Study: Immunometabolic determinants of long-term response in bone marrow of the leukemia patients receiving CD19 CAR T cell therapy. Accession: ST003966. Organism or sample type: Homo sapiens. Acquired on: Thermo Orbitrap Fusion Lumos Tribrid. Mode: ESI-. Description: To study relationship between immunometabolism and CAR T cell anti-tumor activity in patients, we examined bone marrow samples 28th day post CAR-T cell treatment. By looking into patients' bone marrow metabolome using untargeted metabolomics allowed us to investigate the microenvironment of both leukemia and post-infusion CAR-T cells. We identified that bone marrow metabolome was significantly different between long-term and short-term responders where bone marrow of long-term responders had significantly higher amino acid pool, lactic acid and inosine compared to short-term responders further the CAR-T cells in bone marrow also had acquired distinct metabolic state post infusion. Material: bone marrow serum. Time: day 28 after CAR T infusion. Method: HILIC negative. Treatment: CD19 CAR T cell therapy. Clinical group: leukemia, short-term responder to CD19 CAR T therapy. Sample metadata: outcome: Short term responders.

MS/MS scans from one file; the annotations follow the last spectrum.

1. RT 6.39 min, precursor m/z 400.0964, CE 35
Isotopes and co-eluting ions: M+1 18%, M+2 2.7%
above 25% of base peak: m/z 68.0250 / 75.0083 [C2H3O3-] / 113.0238 [C5H5O3-]
below 25%: m/z 57.0342 / 59.0134 [C2H3O2-] / 71.0134 [C3H3O2-] / 72.9927 [C2HO3-] / 85.0290 [C4H5O2-] / 87.0083 [C3H3O3-] / 95.0134 / 99.0083 [C4H3O3-] / 110.0354 [C4H4N3O-] / 115.0031 / 116.9279 / 204.0569 [C10H7FN3O-] / 400.0951 [C16H16F2N3O7- precursor]
2. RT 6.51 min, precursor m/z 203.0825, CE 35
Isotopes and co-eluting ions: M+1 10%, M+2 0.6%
above 25% of base peak: m/z 74.0243 [C2H4NO2-] / 116.0500 [C8H6N- (C3H5NO2 lost)]
below 25%: m/z 72.0087 [C2H2NO2-] / 142.0655 [C10H8N- (CH3NO2 lost)] / 159.0921 [C10H11N2- (CO2 lost)] / 203.0817 [C11H11N2O2- precursor]
3. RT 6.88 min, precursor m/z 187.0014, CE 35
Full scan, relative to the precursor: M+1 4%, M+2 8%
above 25% of base peak: m/z 89.0239 [C3H5O3- (H3PO4 lost)]
below 25%: m/z 41.0029 / 43.0185 [C2H3O-] / 59.0134 [C2H3O2-]
4. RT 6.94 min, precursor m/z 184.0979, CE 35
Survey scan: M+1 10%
above 25% of base peak: m/z 41.9981 [CNO-] / 59.0133 [C2H3O2-] / 72.0449 [C3H6NO-] / 84.0449 [C4H6NO-] / 184.0969 [C9H14NO3- precursor]
below 25%: m/z 43.0185 [C2H3O-] / 49.9353 / 57.0342 [C3H5O-] / 65.9510 / 93.8907 / 124.0763 [C7H10NO- (C2H4O2 lost)] / 124.1213 / 145.9664
5. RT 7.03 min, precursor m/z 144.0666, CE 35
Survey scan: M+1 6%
above 25% of base peak: m/z 61.9879 / 74.0243 [C2H4NO2- (C4H6O lost)]
below 25%: m/z 41.9981 [CNO-] / 44.0138 / 55.0185 [C3H3O- (C3H7NO2 lost)] / 57.0342 [C3H5O- (C3H5NO2 lost)] / 82.0294 [C4H4NO- (C2H6O2 lost)] / 144.0660 [C6H10NO3- precursor]
6. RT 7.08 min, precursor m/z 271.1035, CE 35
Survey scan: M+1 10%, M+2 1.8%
above 25% of base peak: m/z 89.0239 [C3H5O3-]
7. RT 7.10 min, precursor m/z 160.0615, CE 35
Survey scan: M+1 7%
above 25% of base peak: m/z 61.9879 / 74.0243 [C2H4NO2- (C4H6O2 lost)] / 117.9281
below 25%: m/z 41.0028 [C2HO-] / 41.9981 [CNO-] / 59.0134 [C2H3O2-] / 60.0167 / 72.0450 [C3H6NO- (C3H4O3 lost)] / 85.9384 / 98.0242 [C4H4NO2- (C2H6O2 lost)] / 99.9253 / 100.9254 / 115.9489 / 116.0348 [C4H6NO3- (C2H4O lost)] / 116.9280
8. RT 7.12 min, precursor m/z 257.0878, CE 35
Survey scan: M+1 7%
above 25% of base peak: m/z 75.0083 [C2H3O3-]
9. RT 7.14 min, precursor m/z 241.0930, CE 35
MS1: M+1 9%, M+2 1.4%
above 25% of base peak: m/z 59.0134 [C2H3O2-] / 71.0135 [C3H3O2-] / 101.0239 [C4H5O3-] / 181.0711 [C6H13O6- (C2H4O2 lost)]
below 25%: m/z 43.0185 [C2H3O-] / 55.0185 [C3H3O-] / 57.0342 [C3H5O-] / 73.0291 [C3H5O2-] / 83.0134 [C4H3O2-] / 85.0291 [C4H5O2-] / 89.0240 [C3H5O3-] / 113.0239 / 163.0606 [C6H11O5- (C2H6O3 lost)]
10. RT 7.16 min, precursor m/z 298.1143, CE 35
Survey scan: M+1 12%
above 25% of base peak: m/z 74.0243 [C2H4NO2-] / 116.0348 [C4H6NO3-]
below 25%: m/z 59.0134 / 72.0197 / 72.0451 [C3H6NO-] / 116.0094 / 116.9280
11. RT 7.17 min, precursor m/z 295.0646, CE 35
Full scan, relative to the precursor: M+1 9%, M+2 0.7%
above 25% of base peak: m/z 68.9954 [CF3-] / 112.9850 [C2F3O2-]
12. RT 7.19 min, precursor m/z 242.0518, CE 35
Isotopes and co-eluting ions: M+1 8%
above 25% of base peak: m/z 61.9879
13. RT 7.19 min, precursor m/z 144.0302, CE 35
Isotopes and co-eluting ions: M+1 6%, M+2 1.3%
above 25% of base peak: m/z 41.9981 [CNO-] / 82.0294 [C4H4NO- (CH2O3 lost)]
below 25%: m/z 52.0189 [C3H2N- (C2H4O4 lost)] / 61.9879 / 72.0451 [C3H6NO- (C2O3 lost)] / 126.0191 [C5H4NO3- (H2O lost)]
14. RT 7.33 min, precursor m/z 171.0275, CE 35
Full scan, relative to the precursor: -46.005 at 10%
above 25% of base peak: m/z 89.0240 [C3H5O3- (C2H3NaO2 lost)]
below 25%: m/z 41.0029 / 43.0185 [C2H3O-] / 59.0134 [C2H3O2-]
15. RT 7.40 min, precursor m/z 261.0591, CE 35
above 25% of base peak: m/z 59.0134 [C2H3O2-] / 71.0134 [C3H3O2-]
below 25%: m/z 56.0529 / 99.0058 [C2H4NaO3-] / 141.0164 [C4H6NaO4-] / 159.8469 / 246.0023
16. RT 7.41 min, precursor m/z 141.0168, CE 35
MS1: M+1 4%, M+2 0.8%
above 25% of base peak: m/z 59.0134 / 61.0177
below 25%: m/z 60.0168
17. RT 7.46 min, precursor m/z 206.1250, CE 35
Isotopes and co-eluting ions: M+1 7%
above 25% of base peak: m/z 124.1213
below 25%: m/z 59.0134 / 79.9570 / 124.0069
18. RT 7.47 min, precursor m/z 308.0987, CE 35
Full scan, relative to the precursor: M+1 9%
above 25% of base peak: m/z 128.0346 [C5H6NO3-]
below 25%: m/z 59.0134 / 61.9879 / 143.0257 / 144.0291 [C5H6NO4-]
19. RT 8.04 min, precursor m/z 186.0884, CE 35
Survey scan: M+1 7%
above 25% of base peak: m/z 40.0189 [C2H2N-] / 41.9981 [CNO-] / 57.0454 [C2H5N2-] / 84.0450 [C4H6NO-] / 97.0403 [C4H5N2O- (C3H7NO2 lost)] / 101.0716 [C4H9N2O- (C3H3NO2 lost)]
below 25%: m/z 41.0141 / 54.0345 [C3H4N-] / 58.0295 [C2H4NO-] / 83.0612 [C4H7N2-] / 88.0399 [C3H6NO2- (C4H6N2O lost)] / 109.0405 [C5H5N2O- (C2H7NO2 lost)] / 127.0509 [C5H7N2O2- (C2H5NO lost)] / 168.0774 [C7H10N3O2- (H2O lost)] / 175.8775
20. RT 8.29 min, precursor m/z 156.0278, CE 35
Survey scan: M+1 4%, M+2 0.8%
above 25% of base peak: m/z 59.0134 [C2H3O2- (C2H4NNaO2 lost)] / 74.0243 [C2H4NO2- (C2H3NaO2 lost)]
below 25%: m/z 60.0168

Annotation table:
1 (400.0964): Ion C16H16F2N3O7-, likely [M-H]- of C16H17F2N3O7; structure open. Class: Organooxygen compounds.
Possible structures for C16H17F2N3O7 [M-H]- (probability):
O=C(O)C1OC(OC(Cn2cncn2)c2ccc(F)cc2F)C(O)C(O)C1O (in silico) (22%)
not listed (78%)
2 (203.0825): Ion C11H11N2O2-, likely [M-H]- of C11H12N2O2; structure open. Estimated probability 0.99.
Possible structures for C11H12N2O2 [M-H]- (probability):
Tryptophan, NC(Cc1c[nH]c2ccccc12)C(=O)O (30%)
not listed (70%)
3 (187.0014): C3H8O7P- fits the precursor and fragments; [M-H]- of C3H9O7P. Structure not assigned.
4 (184.0979): Composition C9H14NO3-; not identified further.
5 (144.0666): Composition C6H10NO3-; not identified further.
6 (271.1035): Composition C9H19O9-; not identified further. Estimated probability 0.98.
7 (160.0615): Composition C6H10NO4-; not identified further. Class: Carboxylic acids and derivatives. Estimated probability 1.00.
8 (257.0878): Composition C8H17O9-; not identified further. Estimated probability 0.97.
9 (241.0930): Composition C8H17O8-; not identified further. Estimated probability 1.00.
10 (298.1143): Level 4: C10H20NO9-.
11 (295.0646): Ion C8H14F3O8-, likely [M+CF3COO]- of C6H14O6; structure open. Class: Organooxygen compounds. Another ion of the same compound would help confirm this. Estimated probability 0.92.
12 (242.0518): Composition C6H12NO9-; not identified further.
13 (144.0302): Composition C5H6NO4-; not identified further.
14 (171.0275): Composition C5H8NaO5-; not identified further. Another ion of the same compound would help confirm this. Estimated probability 0.92.
15 (261.0591): Composition C8H14NaO8-; not identified further. Another ion of the same compound would help confirm this. Estimated probability 0.97.
16 (141.0168): Unknown.
17 (206.1250): Unassigned.
18 (308.0987): Ion C11H18NO9-, likely [M-H]- of C11H19NO9; structure open. Estimated probability 0.92.
Possible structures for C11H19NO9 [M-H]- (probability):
NC(CCC(=O)OC1OC(CO)C(O)C(O)C1O)C(=O)O (21%)
NC(CCC(=O)OC(C=O)C(O)C(O)C(O)CO)C(=O)O (5%)
NC(CCC(=O)O)C(=O)OCC(O)C(O)C(O)C(O)C=O (5%)
not listed (69%)
19 (186.0884): Ion C7H12N3O3-, likely [M-H]- of C7H13N3O3; structure open. Class: Carboxylic acids and derivatives. Estimated probability 0.99.
Possible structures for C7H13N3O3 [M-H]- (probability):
5-amino-2-(1-aminoethylideneamino)-5-oxopentanoic acid, CC(N)=NC(CCC(N)=O)C(=O)O (8%)
CC(=N)NC(=O)CCC(N)C(=O)O (in silico) (6%)
CC(N)=NCC(=O)NC(C)C(=O)O (in silico) (3%)
not listed (83%)
20 (156.0278): Composition C4H7NNaO4-; not identified further. Another ion of the same compound would help confirm this. Estimated probability 0.90.
